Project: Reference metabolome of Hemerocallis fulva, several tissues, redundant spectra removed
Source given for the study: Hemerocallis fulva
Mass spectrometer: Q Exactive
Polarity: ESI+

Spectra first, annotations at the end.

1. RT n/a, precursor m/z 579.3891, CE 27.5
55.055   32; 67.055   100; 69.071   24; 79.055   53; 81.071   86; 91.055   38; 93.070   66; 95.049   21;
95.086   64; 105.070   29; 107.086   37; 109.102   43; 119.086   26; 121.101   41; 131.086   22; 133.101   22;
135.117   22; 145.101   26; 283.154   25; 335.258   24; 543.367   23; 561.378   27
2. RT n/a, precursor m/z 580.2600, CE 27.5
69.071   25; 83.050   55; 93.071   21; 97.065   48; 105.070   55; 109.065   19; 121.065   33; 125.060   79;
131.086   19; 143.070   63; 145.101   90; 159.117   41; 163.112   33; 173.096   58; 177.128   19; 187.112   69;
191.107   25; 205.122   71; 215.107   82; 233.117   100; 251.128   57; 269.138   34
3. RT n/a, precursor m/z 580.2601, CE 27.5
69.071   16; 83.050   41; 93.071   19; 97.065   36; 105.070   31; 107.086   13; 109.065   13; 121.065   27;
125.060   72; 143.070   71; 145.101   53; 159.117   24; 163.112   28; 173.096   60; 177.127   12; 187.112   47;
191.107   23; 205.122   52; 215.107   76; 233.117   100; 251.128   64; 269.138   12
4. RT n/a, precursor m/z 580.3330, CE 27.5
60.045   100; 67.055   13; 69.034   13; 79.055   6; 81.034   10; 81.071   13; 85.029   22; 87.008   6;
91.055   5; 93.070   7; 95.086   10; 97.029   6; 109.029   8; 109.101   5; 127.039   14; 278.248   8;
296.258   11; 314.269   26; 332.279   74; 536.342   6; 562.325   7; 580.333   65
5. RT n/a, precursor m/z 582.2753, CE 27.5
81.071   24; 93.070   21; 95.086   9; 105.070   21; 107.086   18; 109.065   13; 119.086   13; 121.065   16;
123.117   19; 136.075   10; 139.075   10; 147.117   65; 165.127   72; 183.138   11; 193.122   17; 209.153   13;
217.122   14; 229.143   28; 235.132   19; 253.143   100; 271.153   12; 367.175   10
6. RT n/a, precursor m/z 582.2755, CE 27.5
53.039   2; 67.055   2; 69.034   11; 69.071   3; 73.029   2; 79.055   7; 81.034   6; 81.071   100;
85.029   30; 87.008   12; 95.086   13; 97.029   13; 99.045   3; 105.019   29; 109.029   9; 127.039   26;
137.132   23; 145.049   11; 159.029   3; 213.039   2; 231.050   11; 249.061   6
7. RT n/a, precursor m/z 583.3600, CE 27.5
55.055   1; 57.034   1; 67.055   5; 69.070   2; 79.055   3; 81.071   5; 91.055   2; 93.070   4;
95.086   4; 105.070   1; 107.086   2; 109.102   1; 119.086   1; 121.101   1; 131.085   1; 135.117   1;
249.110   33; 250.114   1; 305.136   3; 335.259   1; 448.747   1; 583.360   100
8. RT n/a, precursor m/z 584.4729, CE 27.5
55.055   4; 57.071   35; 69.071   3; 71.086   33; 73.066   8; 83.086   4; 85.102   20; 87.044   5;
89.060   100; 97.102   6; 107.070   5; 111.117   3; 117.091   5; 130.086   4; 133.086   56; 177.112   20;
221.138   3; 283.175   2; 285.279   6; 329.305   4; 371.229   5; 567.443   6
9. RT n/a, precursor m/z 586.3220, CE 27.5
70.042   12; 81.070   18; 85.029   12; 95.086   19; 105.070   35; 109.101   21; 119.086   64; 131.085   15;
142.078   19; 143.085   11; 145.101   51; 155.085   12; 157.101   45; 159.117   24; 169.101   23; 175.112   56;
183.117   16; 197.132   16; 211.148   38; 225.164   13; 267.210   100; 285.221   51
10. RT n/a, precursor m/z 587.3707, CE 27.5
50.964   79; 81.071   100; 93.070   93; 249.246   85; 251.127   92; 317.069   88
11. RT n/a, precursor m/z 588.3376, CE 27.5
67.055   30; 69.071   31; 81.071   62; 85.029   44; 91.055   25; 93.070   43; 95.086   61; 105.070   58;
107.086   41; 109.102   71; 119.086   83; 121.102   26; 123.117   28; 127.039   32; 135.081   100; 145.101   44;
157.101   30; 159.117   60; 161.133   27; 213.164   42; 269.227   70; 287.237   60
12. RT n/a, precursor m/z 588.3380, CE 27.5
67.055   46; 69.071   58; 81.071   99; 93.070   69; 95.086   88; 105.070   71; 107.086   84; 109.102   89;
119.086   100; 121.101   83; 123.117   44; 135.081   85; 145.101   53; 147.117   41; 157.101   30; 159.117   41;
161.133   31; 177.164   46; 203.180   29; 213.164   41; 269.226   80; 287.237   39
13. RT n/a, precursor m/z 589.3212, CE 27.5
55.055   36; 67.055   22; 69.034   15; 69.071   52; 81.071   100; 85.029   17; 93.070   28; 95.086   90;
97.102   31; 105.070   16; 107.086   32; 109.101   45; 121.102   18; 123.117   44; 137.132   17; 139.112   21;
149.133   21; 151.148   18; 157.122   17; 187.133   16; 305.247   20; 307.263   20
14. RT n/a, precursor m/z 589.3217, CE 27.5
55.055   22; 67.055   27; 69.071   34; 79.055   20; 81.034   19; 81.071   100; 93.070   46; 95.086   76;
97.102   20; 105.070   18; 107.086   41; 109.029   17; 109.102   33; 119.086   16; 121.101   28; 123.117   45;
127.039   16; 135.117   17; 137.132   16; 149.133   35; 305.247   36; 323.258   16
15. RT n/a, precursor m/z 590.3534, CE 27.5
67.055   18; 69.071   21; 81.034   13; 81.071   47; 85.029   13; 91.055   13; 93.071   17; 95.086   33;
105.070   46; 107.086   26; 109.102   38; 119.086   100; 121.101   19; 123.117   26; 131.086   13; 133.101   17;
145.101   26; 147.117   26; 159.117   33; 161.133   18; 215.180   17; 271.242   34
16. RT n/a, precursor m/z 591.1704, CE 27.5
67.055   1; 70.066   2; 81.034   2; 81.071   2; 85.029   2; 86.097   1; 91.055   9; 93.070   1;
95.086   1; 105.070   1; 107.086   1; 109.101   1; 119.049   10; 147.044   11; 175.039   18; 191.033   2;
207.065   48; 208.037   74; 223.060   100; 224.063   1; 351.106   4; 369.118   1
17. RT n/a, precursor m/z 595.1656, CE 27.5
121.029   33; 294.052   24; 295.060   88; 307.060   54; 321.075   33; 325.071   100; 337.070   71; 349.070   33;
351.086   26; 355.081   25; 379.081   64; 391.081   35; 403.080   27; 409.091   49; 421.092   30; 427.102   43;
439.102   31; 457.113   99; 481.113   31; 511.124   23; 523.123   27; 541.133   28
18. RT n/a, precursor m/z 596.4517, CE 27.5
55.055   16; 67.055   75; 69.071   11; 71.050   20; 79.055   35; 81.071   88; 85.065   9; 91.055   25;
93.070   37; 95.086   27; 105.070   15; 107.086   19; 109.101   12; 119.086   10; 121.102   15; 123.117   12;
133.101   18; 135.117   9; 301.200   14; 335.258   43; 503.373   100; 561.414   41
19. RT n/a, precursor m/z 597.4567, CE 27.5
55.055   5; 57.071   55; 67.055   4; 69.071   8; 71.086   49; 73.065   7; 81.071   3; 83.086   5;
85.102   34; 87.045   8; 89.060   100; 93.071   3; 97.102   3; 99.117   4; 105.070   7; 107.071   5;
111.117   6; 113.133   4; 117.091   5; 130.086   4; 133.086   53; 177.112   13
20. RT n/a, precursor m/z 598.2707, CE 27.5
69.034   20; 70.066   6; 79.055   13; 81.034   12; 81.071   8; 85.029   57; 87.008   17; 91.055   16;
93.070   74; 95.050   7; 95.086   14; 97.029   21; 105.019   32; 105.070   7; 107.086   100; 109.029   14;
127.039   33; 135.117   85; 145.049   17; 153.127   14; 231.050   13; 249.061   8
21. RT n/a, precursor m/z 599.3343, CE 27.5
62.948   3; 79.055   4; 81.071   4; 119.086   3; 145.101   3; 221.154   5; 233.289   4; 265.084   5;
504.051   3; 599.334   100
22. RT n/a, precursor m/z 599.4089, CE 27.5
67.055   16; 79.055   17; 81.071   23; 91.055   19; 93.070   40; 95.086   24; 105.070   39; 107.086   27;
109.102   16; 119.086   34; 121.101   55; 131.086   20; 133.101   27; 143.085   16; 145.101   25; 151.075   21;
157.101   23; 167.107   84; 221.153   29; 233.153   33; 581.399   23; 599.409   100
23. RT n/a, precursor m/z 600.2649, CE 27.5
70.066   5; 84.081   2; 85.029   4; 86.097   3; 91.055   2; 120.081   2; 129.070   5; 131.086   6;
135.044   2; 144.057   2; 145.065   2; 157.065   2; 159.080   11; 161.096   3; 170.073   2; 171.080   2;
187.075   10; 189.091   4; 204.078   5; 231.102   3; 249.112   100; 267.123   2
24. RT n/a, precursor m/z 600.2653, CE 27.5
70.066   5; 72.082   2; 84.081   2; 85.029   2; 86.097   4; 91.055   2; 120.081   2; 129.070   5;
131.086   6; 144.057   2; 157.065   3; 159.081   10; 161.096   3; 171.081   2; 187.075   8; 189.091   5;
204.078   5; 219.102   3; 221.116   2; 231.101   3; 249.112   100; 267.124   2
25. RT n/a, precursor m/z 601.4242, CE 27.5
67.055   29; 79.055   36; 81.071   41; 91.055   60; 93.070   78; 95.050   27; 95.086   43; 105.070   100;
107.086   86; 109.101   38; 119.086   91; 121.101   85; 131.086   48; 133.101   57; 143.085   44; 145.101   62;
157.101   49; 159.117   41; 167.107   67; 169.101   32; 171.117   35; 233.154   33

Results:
1 (579.3891): The ion is C33H55O8+.
Peaks:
  561.378 C33H53O7+ loss of H2O
  335.258 C21H35O3+
  283.154 C15H23O5+
  145.101 C11H13+
  135.117 C10H15+
  133.101 C10H13+
  131.086 C10H11+
  121.101 C9H13+
  119.086 C9H11+
  109.102 C8H13+
  107.086 C8H11+
  105.070 C8H9+
  95.086 C7H11+
  95.049 C6H7O+
  93.070 C7H9+
  91.055 C7H7+
  81.071 C6H9+
  79.055 C6H7+
  69.071 C5H9+
  67.055 C5H7+
  55.055 C4H7+
2 (580.2600): C25H42NO14+; most likely C25H38O14 as [M+NH4]+. No structure assigned.
Peaks:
  269.138 C14H21O5+
  251.128 C14H19O4+
  233.117 C14H17O3+
  215.107 C14H15O2+
  205.122 C13H17O2+
  191.107 C12H15O2+
  187.112 C13H15O+
  177.128 C12H17O+
  173.096 C12H13O+
  163.112 C11H15O+
  159.117 C12H15+
  145.101 C11H13+
  143.070 C7H11O3+
  131.086 C10H11+
  125.060 C7H9O2+
  121.065 C8H9O+
  109.065 C7H9O+
  105.070 C8H9+
  97.065 C6H9O+
  93.071 C7H9+
  83.050 C5H7O+
  69.071 C5H9+
3 (580.2601): The ion is C25H42NO14+.
Peaks:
  269.138 C14H21O5+
  251.128 C14H19O4+
  233.117 C14H17O3+
  215.107 C14H15O2+
  205.122 C13H17O2+
  191.107 C12H15O2+
  187.112 C13H15O+
  177.127 C12H17O+
  173.096 C12H13O+
  163.112 C11H15O+
  159.117 C12H15+
  145.101 C11H13+
  143.070 C7H11O3+
  125.060 C7H9O2+
  121.065 C8H9O+
  109.065 C7H9O+
  107.086 C8H11+
  105.070 C8H9+
  97.065 C6H9O+
  93.071 C7H9+
  83.050 C5H7O+
  69.071 C5H9+
4 (580.3330): C27H50NO12+; most likely C27H49NO12 as [M+H]+. No structure assigned.
Peaks:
  580.333 precursor
  536.342 C26H50NO10+ loss of CO2
  332.279 C18H38NO4+
  314.269 C18H36NO3+
  296.258 C18H34NO2+
  278.248 C18H32NO+
  127.039 C6H7O3+
  109.101 C8H13+
  109.029 C6H5O2+
  97.029 C5H5O2+
  95.086 C7H11+
  93.070 C7H9+
  91.055 C7H7+
  87.008 C3H3O3+
  85.029 C4H5O2+
  81.071 C6H9+
  81.034 C5H5O+
  79.055 C6H7+
  69.034 C4H5O+
  67.055 C5H7+
  60.045 C2H6NO+
5 (582.2753): Tentative composition C25H44NO14+.
Peaks:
  253.143 C14H21O4+
  235.132 C14H19O3+
  229.143 C12H21O4+
  217.122 C14H17O2+
  209.153 C13H21O2+
  193.122 C12H17O2+
  183.138 C11H19O2+
  165.127 C11H17O+
  147.117 C11H15+
  139.075 C8H11O2+
  123.117 C9H15+
  121.065 C8H9O+
  119.086 C9H11+
  109.065 C7H9O+
  107.086 C8H11+
  105.070 C8H9+
  95.086 C7H11+
  93.070 C7H9+
  81.071 C6H9+
6 (582.2755): C25H44NO14+; most likely C25H40O14 as [M+NH4]+. No structure assigned.
Peaks:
  249.061 C9H13O8+
  231.050 C9H11O7+
  145.049 C6H9O4+
  137.132 C10H17+
  127.039 C6H7O3+
  109.029 C6H5O2+
  105.019 C3H5O4+
  97.029 C5H5O2+
  95.086 C7H11+
  87.008 C3H3O3+
  85.029 C4H5O2+
  81.071 C6H9+
  81.034 C5H5O+
  79.055 C6H7+
  69.034 C4H5O+
7 (583.3600): C33H52NaO7+; most likely C33H52O7 as [M+Na]+. No structure assigned.
Peaks:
  583.360 precursor
  305.136 C15H22NaO5+
  249.110 C12H18NaO4+
  121.101 C9H13+
  109.102 C8H13+
  107.086 C8H11+
  95.086 C7H11+
  93.070 C7H9+
  91.055 C7H7+
  81.071 C6H9+
  79.055 C6H7+
  69.070 C5H9+
  67.055 C5H7+
  55.055 C4H7+
8 (584.4729): C30H66NO9+; most likely C30H62O9 as [M+NH4]+. No structure assigned. Class: Organooxygen compounds.
Ranked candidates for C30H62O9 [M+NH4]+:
  CCCCCCCCCCCCCCOCCOCCOCCOCCOCCOCCOCCOCCO, p=0.50
  something else, p=0.50
Peaks:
  371.229 C16H35O9+
  285.279 C18H37O2+
  177.112 C8H17O4+
  133.086 C6H13O3+
  117.091 C6H13O2+
  107.070 C4H11O3+
  97.102 C7H13+
  89.060 C4H9O2+
  87.044 C4H7O2+
  85.102 C6H13+
  73.066 C4H9O+
  71.086 C5H11+
  57.071 C4H9+
9 (586.3220): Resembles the [M+NH4]+ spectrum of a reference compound (C=C1C(OC2OC(CO)C(O)C(O)C2O)CC2C(C)(C)C(O)CCC2(C)C1CCC(C)=CCOC(=O)CC(=O)O, m/z 588.3378); the precursor differs by -H2. Likely C29H44O11, observed as [M+NH4]+. Treat the relationship as a lead only.
Peaks:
  285.221 C20H29O+
  267.210 C20H27+
  225.164 C17H21+
  211.148 C16H19+
  197.132 C15H17+
  183.117 C14H15+
  169.101 C13H13+
  159.117 C12H15+
  157.101 C12H13+
  155.085 C12H11+
  145.101 C11H13+
  143.085 C11H11+
  142.078 C11H10+•
  131.085 C10H11+
  119.086 C9H11+
  109.101 C8H13+
  105.070 C8H9+
  95.086 C7H11+
  81.070 C6H9+
10 (587.3707): No confident match or formula.
11 (588.3376): C29H50NO11+; most likely C29H46O11 as [M+NH4]+. No structure assigned. Class: Prenol lipids.
Ranked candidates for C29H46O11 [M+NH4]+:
  C=C1C(OC2OC(CO)C(O)C(O)C2O)CC2C(C)(C)C(O)CCC2(C)C1CCC(C)=CCOC(=O)CC(=O)O, p=0.17
  something else, p=0.83
Peaks:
  287.237 C20H31O+
  269.227 C20H29+
  213.164 C16H21+
  161.133 C12H17+
  159.117 C12H15+
  157.101 C12H13+
  145.101 C11H13+
  135.081 C9H11O+
  127.039 C6H7O3+
  123.117 C9H15+
  121.102 C9H13+
  119.086 C9H11+
  109.102 C8H13+
  107.086 C8H11+
  105.070 C8H9+
  95.086 C7H11+
  93.070 C7H9+
  91.055 C7H7+
  85.029 C4H5O2+
  81.071 C6H9+
  69.071 C5H9+
  67.055 C5H7+
12 (588.3380): C29H50NO11+; most likely C29H46O11 as [M+NH4]+. No structure assigned. Class: Prenol lipids.
Ranked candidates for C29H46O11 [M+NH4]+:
  C=C1C(OC2OC(CO)C(O)C(O)C2O)CC2C(C)(C)C(O)CCC2(C)C1CCC(C)=CCOC(=O)CC(=O)O, p=0.17
  something else, p=0.83
Peaks:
  287.237 C20H31O+
  269.226 C20H29+
  213.164 C16H21+
  203.180 C15H23+
  177.164 C13H21+
  161.133 C12H17+
  159.117 C12H15+
  157.101 C12H13+
  147.117 C11H15+
  145.101 C11H13+
  135.081 C9H11O+
  123.117 C9H15+
  121.101 C9H13+
  119.086 C9H11+
  109.102 C8H13+
  107.086 C8H11+
  105.070 C8H9+
  95.086 C7H11+
  93.070 C7H9+
  81.071 C6H9+
  69.071 C5H9+
  67.055 C5H7+
13 (589.3212): C29H49O12+; most likely C29H48O12 as [M+H]+. No structure assigned. Class: Prenol lipids.
Peaks:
  307.263 C20H35O2+
  305.247 C20H33O2+
  187.133 C10H19O3+
  157.122 C9H17O2+
  151.148 C11H19+
  149.133 C11H17+
  139.112 C9H15O+
  137.132 C10H17+
  123.117 C9H15+
  121.102 C9H13+
  109.101 C8H13+
  107.086 C8H11+
  105.070 C8H9+
  97.102 C7H13+
  95.086 C7H11+
  93.070 C7H9+
  85.029 C4H5O2+
  81.071 C6H9+
  69.071 C5H9+
  69.034 C4H5O+
  67.055 C5H7+
  55.055 C4H7+
14 (589.3217): C29H49O12+; most likely C29H48O12 as [M+H]+. No structure assigned. Class: Prenol lipids.
Peaks:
  323.258 C20H35O3+
  305.247 C20H33O2+
  149.133 C11H17+
  137.132 C10H17+
  135.117 C10H15+
  127.039 C6H7O3+
  123.117 C9H15+
  121.101 C9H13+
  119.086 C9H11+
  109.102 C8H13+
  109.029 C6H5O2+
  107.086 C8H11+
  105.070 C8H9+
  97.102 C7H13+
  95.086 C7H11+
  93.070 C7H9+
  81.071 C6H9+
  81.034 C5H5O+
  79.055 C6H7+
  69.071 C5H9+
  67.055 C5H7+
  55.055 C4H7+
15 (590.3534): C29H52NO11+; most likely C29H48O11 as [M+NH4]+. No structure assigned. Class: Prenol lipids.
Peaks:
  271.242 C20H31+
  215.180 C16H23+
  161.133 C12H17+
  159.117 C12H15+
  147.117 C11H15+
  145.101 C11H13+
  133.101 C10H13+
  131.086 C10H11+
  123.117 C9H15+
  121.101 C9H13+
  119.086 C9H11+
  109.102 C8H13+
  107.086 C8H11+
  105.070 C8H9+
  95.086 C7H11+
  93.071 C7H9+
  91.055 C7H7+
  85.029 C4H5O2+
  81.071 C6H9+
  81.034 C5H5O+
  69.071 C5H9+
  67.055 C5H7+
16 (591.1704): C28H31O14+; most likely C28H30O14 as [M+H]+. No structure assigned.
Peaks:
  223.060 C11H11O5+
  208.037 C10H8O5+•
  207.065 C11H11O4+
  175.039 C10H7O3+
  147.044 C9H7O2+
  119.049 C8H7O+
  91.055 C7H7+
17 (595.1656): Neutral formula C27H30O15 ([M+H]+); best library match Vicenin 2, SMILES O=c1cc(-c2ccc(O)cc2)oc2c(C3OC(CO)C(O)C(O)C3O)c(O)c(C3OC(CO)C(O)C(O)C3O)c(O)c12. The isomer 5,7-dihydroxy-3-(4-hydroxyphenyl)-6,8-bis[3,4,5-trihydroxy-6-(hydroxymethyl)oxan-2-yl]chromen-4-one (O=c1c(-c2ccc(O)cc2)coc2c(C3OC(CO)C(O)C(O)C3O)c(O)c(C3OC(CO)C(O)C(O)C3O)c(O)c12) fits about as well. Class: Phenylpropanoids and polyketides / Flavonoids.
Peaks:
  541.133 C27H25O12+ loss of 3 H2O
  523.123 C27H23O11+ loss of H8O4
  511.124 C26H23O11+ loss of CH8O4
  481.113 C25H21O10+ loss of C2H10O5
  457.113 C23H21O10+ loss of C4H10O5
  427.102 C22H19O9+ loss of C5H12O6
  355.081 C19H15O7+
  351.086 C20H15O6+
  337.070 C19H13O6+
  325.071 C18H13O6+
  321.075 C19H13O5+
  307.060 C18H11O5+
  295.060 C17H11O5+
  294.052 C17H10O5+•
  121.029 C7H5O2+
18 (596.4517): C34H62NO7+; most likely C34H58O7 as [M+NH4]+. No structure assigned.
Peaks:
  561.414 C34H57O6+ loss of H2O + NH3
  503.373 C31H51O5+ loss of C3H11NO2
  335.258 C21H35O3+
  135.117 C10H15+
  133.101 C10H13+
  123.117 C9H15+
  121.102 C9H13+
  119.086 C9H11+
  109.101 C8H13+
  107.086 C8H11+
  105.070 C8H9+
  95.086 C7H11+
  93.070 C7H9+
  91.055 C7H7+
  85.065 C5H9O+
  81.071 C6H9+
  79.055 C6H7+
  71.050 C4H7O+
  69.071 C5H9+
  67.055 C5H7+
  55.055 C4H7+
19 (597.4567): The ion is C31H65O10+. Class: Organooxygen compounds.
Peaks:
  177.112 C8H17O4+
  133.086 C6H13O3+
  117.091 C6H13O2+
  111.117 C8H15+
  107.071 C4H11O3+
  105.070 C8H9+
  89.060 C4H9O2+
  87.045 C4H7O2+
  85.102 C6H13+
  83.086 C6H11+
  73.065 C4H9O+
  71.086 C5H11+
  69.071 C5H9+
  57.071 C4H9+
  55.055 C4H7+
20 (598.2707): C25H44NO15+; most likely C25H40O15 as [M+NH4]+. No structure assigned.
Peaks:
  249.061 C9H13O8+
  231.050 C9H11O7+
  153.127 C10H17O+
  145.049 C6H9O4+
  135.117 C10H15+
  127.039 C6H7O3+
  109.029 C6H5O2+
  107.086 C8H11+
  105.070 C8H9+
  105.019 C3H5O4+
  97.029 C5H5O2+
  95.086 C7H11+
  95.050 C6H7O+
  93.070 C7H9+
  91.055 C7H7+
  87.008 C3H3O3+
  85.029 C4H5O2+
  81.071 C6H9+
  81.034 C5H5O+
  79.055 C6H7+
  69.034 C4H5O+
21 (599.3343): No annotation.
22 (599.4089): The ion is C40H55O4+. Class: Prenol lipids.
Peaks:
  599.409 precursor
  581.399 C40H53O3+ loss of H2O
  233.153 C15H21O2+
  221.153 C14H21O2+
  167.107 C10H15O2+
  157.101 C12H13+
  151.075 C9H11O2+
  145.101 C11H13+
  143.085 C11H11+
  133.101 C10H13+
  131.086 C10H11+
  121.101 C9H13+
  119.086 C9H11+
  109.102 C8H13+
  107.086 C8H11+
  105.070 C8H9+
  95.086 C7H11+
  93.070 C7H9+
  91.055 C7H7+
  81.071 C6H9+
  79.055 C6H7+
  67.055 C5H7+
23 (600.2649): C28H42NO13+; most likely C28H38O13 as [M+NH4]+. No structure assigned. Class: Lignan glycosides.
Ranked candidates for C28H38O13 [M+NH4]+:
  Lyoniresinol 9'-glucoside, COc1cc(C2c3c(cc(OC)c(O)c3OC)CC(CO)C2COC2OC(CO)C(O)C(O)C2O)cc(OC)c1O, p=0.26
  Lyoniresinol 9-glucoside, COc1cc(C2c3c(cc(OC)c(O)c3OC)CC(COC3OC(CO)C(O)C(O)C3O)C2CO)cc(OC)c1O, p=0.07
  something else, p=0.67
Peaks:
  249.112 C14H17O4+
  187.075 C12H11O2+
  159.080 C11H11O+
  131.086 C10H11+
  129.070 C10H9+
24 (600.2653): C28H42NO13+; most likely C28H38O13 as [M+NH4]+. No structure assigned. Class: Lignan glycosides.
Ranked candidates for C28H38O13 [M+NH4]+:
  Lyoniresinol 9'-glucoside, COc1cc(C2c3c(cc(OC)c(O)c3OC)CC(CO)C2COC2OC(CO)C(O)C(O)C2O)cc(OC)c1O, p=0.26
  Lyoniresinol 9-glucoside, COc1cc(C2c3c(cc(OC)c(O)c3OC)CC(COC3OC(CO)C(O)C(O)C3O)C2CO)cc(OC)c1O, p=0.07
  something else, p=0.67
Peaks:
  249.112 C14H17O4+
  189.091 C12H13O2+
  187.075 C12H11O2+
  159.081 C11H11O+
  131.086 C10H11+
  129.070 C10H9+
25 (601.4242): The ion is C40H57O4+. Class: Prenol lipids.
Peaks:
  233.154 C15H21O2+
  171.117 C13H15+
  169.101 C13H13+
  167.107 C10H15O2+
  159.117 C12H15+
  157.101 C12H13+
  145.101 C11H13+
  143.085 C11H11+
  133.101 C10H13+
  131.086 C10H11+
  121.101 C9H13+
  119.086 C9H11+
  109.101 C8H13+
  107.086 C8H11+
  105.070 C8H9+
  95.086 C7H11+
  95.050 C6H7O+
  93.070 C7H9+
  91.055 C7H7+
  81.071 C6H9+
  79.055 C6H7+
  67.055 C5H7+
